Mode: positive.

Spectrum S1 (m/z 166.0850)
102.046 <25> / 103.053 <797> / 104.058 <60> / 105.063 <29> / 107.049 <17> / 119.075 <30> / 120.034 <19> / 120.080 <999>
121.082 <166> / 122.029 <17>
[M+H]+ of C9H11NO2: Phenylalanine, NC(Cc1ccccc1)C(=O)O. RT 32 s.
Peak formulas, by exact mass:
103.053 C8H7+ loss of CH5NO2
120.080 C8H10N+ phenylalanine immonium
Possible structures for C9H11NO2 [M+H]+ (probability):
Phenylalanine, NC(Cc1ccccc1)C(=O)O: 0.92
other: 0.08

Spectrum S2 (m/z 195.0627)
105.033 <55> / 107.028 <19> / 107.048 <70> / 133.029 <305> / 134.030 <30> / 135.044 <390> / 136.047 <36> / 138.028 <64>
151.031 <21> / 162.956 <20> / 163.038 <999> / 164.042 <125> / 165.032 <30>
C10H11O4+; most likely C10H10O4 as [M+H]+. No structure assigned. RT 240 s.
Peak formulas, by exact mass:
105.033 C7H5O+ loss of C3H6O3
107.048 C7H7O+ loss of C3H4O3
133.029 C8H5O2+ loss of C2H6O2
135.044 C8H7O2+ loss of C2H4O2
163.038 C9H7O3+ loss of CH4O
Possible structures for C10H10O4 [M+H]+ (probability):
Dimethyl phthalate, COC(=O)c1ccccc1C(=O)OC: 0.38
other: 0.62

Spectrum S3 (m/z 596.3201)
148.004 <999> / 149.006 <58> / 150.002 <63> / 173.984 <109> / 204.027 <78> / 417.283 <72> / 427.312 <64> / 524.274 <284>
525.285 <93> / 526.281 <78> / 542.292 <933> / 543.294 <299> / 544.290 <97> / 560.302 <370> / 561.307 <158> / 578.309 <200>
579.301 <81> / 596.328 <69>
Level 3: C29H51NO8S | [M+Na]+ | CC(CCC(O)C(C)C(=O)NCCS(=O)(=O)O)C1CCC2C3C(O)CC4CC(O)CCC4(C)C3CC(O)C12C or isomer. RT 267 s.
Peak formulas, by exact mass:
150.002 C3H4NO6+
204.027 C8H7NNaO4+
578.309 C29H49NNaO7S+ loss of H2O
596.328 precursor

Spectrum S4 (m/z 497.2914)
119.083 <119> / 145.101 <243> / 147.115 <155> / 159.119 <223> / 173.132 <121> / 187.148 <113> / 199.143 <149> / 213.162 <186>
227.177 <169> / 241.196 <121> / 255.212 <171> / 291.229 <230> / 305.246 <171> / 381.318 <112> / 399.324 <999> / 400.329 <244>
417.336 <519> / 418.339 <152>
C27H48O8S, seen as [M+H-2H2O]+. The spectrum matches CARP toxin, CC(CCCC(CO)COS(=O)(=O)O)C1CCC2C3C(O)CC4CC(O)CCC4(C)C3CC(O)C12C (MSI level 2). RT 290 s.
Peak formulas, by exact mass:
145.101 C11H13+
159.119 C9H19S+
173.132 C13H17+
187.148 C14H19+
213.162 C16H21+
227.177 C17H23+
291.229 C19H31O2+
305.246 C20H33O2+ loss of C7H12O4S
381.318 C24H45OS+ loss of C3O5
399.324 C27H43O2+ loss of H2O4S
417.336 C27H45O3+ loss of SO3

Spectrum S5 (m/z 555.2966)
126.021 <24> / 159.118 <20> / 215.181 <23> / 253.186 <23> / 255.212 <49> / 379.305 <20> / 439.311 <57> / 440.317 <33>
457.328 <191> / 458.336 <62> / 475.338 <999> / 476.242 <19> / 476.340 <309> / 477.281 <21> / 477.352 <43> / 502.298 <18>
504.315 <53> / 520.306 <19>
C27H48NaO8S+; most likely C27H48O8S as [M+Na]+. No structure assigned. RT 292 s.
Peak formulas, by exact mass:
457.328 C27H46NaO4+ loss of H2O4S
475.338 C27H48NaO5+ loss of SO3

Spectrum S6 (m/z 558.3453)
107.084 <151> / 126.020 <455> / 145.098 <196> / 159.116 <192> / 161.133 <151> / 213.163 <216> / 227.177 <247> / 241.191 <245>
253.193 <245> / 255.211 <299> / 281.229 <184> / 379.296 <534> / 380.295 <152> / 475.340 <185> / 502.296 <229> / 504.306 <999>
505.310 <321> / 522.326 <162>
C29H52NO7S+; most likely C29H51NO7S as [M+H]+. No structure assigned. RT 295 s.
Peak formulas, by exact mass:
107.084 C8H11+
126.020 C2H8NO3S+
159.116 C12H15+
161.133 C12H17+
213.163 C16H21+
227.177 C17H23+
253.193 C19H25+
255.211 C19H27+
281.229 C18H33S+
379.296 C27H39O+ loss of C2H13NO6S
522.326 C29H48NO5S+ loss of 2 H2O
Possible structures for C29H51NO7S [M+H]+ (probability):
CC(CCCC(C)C1CCC2C3C(O)CC4CC(O)CCC4(C)C3CC(O)C12C)C(=O)NCCS(=O)(=O)O: 0.44
other: 0.56

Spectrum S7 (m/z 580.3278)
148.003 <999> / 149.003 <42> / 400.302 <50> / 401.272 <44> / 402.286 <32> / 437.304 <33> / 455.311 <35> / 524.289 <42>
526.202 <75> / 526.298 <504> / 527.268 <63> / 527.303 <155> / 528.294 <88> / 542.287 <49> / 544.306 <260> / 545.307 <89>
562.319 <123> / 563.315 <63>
C29H51NNaO7S+; most likely C29H51NO7S as [M+Na]+. No structure assigned. RT 296 s.
Peak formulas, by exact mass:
149.003 C6H6NaOS+
562.319 C29H49NNaO6S+ loss of H2O
Possible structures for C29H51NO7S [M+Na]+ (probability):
CC(CCCC(C)C1CCC2C3C(O)CC4CC(O)CCC4(C)C3CC(O)C12C)C(=O)NCCS(=O)(=O)O: 0.30
other: 0.70

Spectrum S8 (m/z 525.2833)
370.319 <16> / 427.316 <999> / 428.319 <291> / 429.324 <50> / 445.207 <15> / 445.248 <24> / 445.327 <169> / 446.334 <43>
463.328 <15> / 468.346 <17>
C26H46NaO7S+; most likely C26H46O7S as [M+Na]+. No structure assigned. RT 305 s.
Peak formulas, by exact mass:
427.316 C26H44NaO3+ loss of H2O4S
445.327 C26H46NaO4+ loss of SO3

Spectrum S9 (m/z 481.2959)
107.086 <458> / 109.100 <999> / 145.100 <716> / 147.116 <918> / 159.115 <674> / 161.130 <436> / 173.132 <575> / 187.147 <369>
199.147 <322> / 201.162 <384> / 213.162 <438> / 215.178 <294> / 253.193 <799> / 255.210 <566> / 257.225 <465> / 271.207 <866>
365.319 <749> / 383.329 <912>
Level 3: related to the [M+H-2H2O]+ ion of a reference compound, CC(CCC(CCO)OS(=O)(=O)O)C1CCC2C3C(O)CC4CC(O)CCC4(C)C3CC(O)C12C, with +CH2 -O (-1.9793 Da). That gives C27H45O5S+. Treat the relationship as a lead only. RT 319 s.
Peak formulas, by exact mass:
107.086 C8H11+
145.100 C11H13+
147.116 C11H15+
173.132 C13H17+
187.147 C14H19+
199.147 C15H19+
201.162 C15H21+
213.162 C16H21+
215.178 C16H23+
253.193 C19H25+
255.210 C19H27+
257.225 C19H29+
383.329 C27H43O+ loss of H2O4S

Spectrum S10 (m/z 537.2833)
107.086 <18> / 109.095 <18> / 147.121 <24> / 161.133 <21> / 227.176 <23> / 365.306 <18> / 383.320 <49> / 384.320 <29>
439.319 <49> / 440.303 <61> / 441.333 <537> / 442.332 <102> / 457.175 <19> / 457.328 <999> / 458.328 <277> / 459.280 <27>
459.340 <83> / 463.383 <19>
C27H46NaO7S+; most likely C27H46O7S as [M+Na]+. No structure assigned. RT 321 s.
Peak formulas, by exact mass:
439.319 C27H44NaO3+ loss of H2O4S
441.333 C27H46NaO3+ loss of O4S
457.328 C27H46NaO4+ loss of SO3

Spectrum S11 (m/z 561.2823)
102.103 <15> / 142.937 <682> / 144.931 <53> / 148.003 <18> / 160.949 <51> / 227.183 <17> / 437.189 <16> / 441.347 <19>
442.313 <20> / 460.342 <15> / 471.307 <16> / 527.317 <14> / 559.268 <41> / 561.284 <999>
Unassigned. RT 328 s.

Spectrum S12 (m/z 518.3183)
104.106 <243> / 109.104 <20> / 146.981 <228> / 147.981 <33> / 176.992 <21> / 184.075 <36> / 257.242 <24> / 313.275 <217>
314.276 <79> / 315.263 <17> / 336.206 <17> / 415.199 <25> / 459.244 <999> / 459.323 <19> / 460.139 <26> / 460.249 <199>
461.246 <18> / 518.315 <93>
[M+Na]+ of LPC 16:0, C24H50NO7P. RT 353 s.
Peak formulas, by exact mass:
104.106 C5H14NO+
146.981 C2H5NaO4P+
313.275 C19H37O3+
459.244 C21H41NaO7P+ loss of C3H9N
518.315 precursor

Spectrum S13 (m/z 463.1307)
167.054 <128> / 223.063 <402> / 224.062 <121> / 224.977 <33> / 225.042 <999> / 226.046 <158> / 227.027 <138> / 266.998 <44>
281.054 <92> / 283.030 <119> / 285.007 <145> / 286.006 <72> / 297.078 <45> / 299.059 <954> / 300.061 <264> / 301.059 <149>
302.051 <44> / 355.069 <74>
Composition C23H22F3N2O3S+; not identified further. RT 425 s.
Peak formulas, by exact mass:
167.054 C6H12FO2S+
297.078 C12H16F3O3S+ loss of C11H6N2

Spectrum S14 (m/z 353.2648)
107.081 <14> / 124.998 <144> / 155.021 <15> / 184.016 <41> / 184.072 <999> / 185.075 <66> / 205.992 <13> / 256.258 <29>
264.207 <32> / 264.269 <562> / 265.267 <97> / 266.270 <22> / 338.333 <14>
Unassigned. RT 428 s.

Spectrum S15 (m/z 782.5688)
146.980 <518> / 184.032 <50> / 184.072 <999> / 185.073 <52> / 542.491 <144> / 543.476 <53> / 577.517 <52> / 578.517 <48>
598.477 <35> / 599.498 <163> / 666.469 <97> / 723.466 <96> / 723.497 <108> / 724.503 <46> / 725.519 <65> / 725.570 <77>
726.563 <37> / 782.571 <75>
Composition C42H82NNaO8P+; not identified further. Class: Glycerophospholipids. RT 450 s.
Peak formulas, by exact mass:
578.517 C36H68NO4+
723.497 C39H73NaO8P+ loss of C3H9N
782.571 precursor

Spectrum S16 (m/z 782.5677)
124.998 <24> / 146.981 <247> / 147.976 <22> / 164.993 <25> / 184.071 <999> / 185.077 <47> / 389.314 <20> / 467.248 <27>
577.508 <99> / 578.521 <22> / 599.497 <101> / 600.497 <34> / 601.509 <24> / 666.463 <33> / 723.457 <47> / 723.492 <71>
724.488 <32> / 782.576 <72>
Composition C42H82NNaO8P+; not identified further. Class: Glycerophospholipids. RT 474 s.
Peak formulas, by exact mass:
146.981 C2H5NaO4P+
723.492 C39H73NaO8P+ loss of C3H9N

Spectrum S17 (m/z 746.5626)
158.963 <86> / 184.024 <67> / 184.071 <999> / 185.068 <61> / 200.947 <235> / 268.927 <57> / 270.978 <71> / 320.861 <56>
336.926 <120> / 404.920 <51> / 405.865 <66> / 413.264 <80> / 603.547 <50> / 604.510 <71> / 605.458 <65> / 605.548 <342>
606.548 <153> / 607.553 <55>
Composition C41H81NO8P+; not identified further. RT 501 s.
Peak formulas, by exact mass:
184.024 C7H6NO5+
413.264 C19H42O7P+
603.547 C36H76O4P+ loss of C5H5NO4
605.458 C33H66O7P+ loss of C8H15NO
605.548 C39H73O4+ loss of C2H8NO4P
606.548 C38H72NO4+ loss of C3H9O4P

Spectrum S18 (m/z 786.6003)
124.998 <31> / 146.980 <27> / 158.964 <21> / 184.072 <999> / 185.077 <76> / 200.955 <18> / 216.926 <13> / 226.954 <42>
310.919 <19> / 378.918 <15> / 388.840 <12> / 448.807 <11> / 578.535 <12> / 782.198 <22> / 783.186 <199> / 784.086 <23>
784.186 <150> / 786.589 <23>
Composition C44H85NO8P+; not identified further. Class: Glycerophospholipids. RT 536 s.
Peak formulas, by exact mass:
184.072 C5H15NO4P+

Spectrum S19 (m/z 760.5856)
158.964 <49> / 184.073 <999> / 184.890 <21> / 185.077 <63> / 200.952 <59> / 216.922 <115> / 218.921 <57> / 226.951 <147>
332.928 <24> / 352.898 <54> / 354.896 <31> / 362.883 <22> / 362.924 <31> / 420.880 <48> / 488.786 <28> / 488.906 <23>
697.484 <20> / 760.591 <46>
[M+H]+ of PC 34:1, C42H82NO8P (rule-based lipid annotation). RT 538 s.
Peak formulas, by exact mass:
184.073 C5H15NO4P+
760.591 precursor

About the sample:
Source given for the study: animalia
MS platform: maXis
Preparation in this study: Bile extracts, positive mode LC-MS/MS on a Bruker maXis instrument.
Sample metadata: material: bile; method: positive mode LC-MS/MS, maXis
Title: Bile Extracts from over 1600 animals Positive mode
